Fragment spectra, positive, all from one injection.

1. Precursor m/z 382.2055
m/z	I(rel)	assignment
79.0546	195	C6H7+
85.1014	239	C6H13+
88.0395	303	C3H6NO2+
91.0544	999	C7H7+
105.0702	201	C8H9+
107.0493	217	C7H7O+
113.0962	184	C7H13O+
117.0701	269	C9H9+
129.0700	308	C10H9+
131.0857	481	C10H11+
133.0650	222	C9H9O+
141.0700	208	C11H9+
153.1277	240	C10H17O+
155.0857	167	C12H11+
159.0808	649	C11H11O+
243.1746	599	C17H23O+
364.1955	192	C20H30NO3S+
382.2047	820	precursor
ID: Best ion formula, uncertain: C20H32NO4S+. Observed at 8.8 min.

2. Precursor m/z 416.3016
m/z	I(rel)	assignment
81.0701	81	C6H9+
86.0603	248	C4H8NO+
87.0443	242	C4H7O2+
93.0701	49	C7H9+
95.0858	49	C7H11+
98.0603	362	C5H8NO+
104.0708	202	C4H10NO2+
112.0759	153	C6H10NO+
114.1280	80	C7H16N+
130.0865	197	C6H12NO2+
136.0621	101
182.1543	77	C11H20NO+
198.1495	89	C11H20NO2+
200.1649	999	C11H22NO2+
204.1246	63
216.1602	66	C11H22NO3+
230.1755	74	C12H24NO3+
416.3003	293	precursor
ID: Best ion formula, uncertain: C22H42NO6+. Observed at 8.9 min.

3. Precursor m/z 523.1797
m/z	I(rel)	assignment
227.0528	10
273.1095	8
275.1255	42	C14H20NaO4+
303.1203	22	C15H20NaO5+
419.1684	11
437.1791	153	C20H30NaO9+
461.1796	15	C22H30NaO9+
479.1898	367	C22H32NaO10+
523.1793	999	precursor
ID: Ion C23H32NaO12+, likely [M+Na]+ of C23H32O12; structure open. Observed at 8.9 min.

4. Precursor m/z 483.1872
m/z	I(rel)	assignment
81.0338	68	C5H5O+
85.0287	150	C4H5O2+
109.0286	59	C6H5O2+
121.0650	164	C8H9O+
127.0392	108	C6H7O3+
129.0700	138	C10H9+
143.0858	184	C11H11+
147.0807	236	C10H11O+
158.0730	93
159.0808	349	C11H11O+
171.0808	214	C12H11O+
171.1171	252	C13H15+
181.1015	61	C14H13+
184.0886	178	C13H12O+•
189.1276	72	C13H17O+
199.1121	999	C14H15O+
217.1229	201	C14H17O2+
235.1333	394	C14H19O3+
ID: Ion C23H31O11+, likely [M+H]+ of C23H30O11; structure open. Observed at 8.9 min.

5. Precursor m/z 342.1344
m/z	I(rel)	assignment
89.0387	34
117.0337	139	C8H5O+
145.0287	605	C9H5O2+
149.0600	49	C9H9O2+
175.0758	63	C11H11O2+
177.0550	999	C10H9O3+
218.0818	54	C12H12NO3+
ID: Composition C19H20NO5+; not identified further. Observed at 8.9 min.

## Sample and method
Organism: Solanum lycopersicum
Acquired on: Q Exactive
Method: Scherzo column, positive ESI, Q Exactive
Material: Skin
Extract: methanol-water (1:1)
Dataset: Tomato Endophyte Positive Mode
Accession: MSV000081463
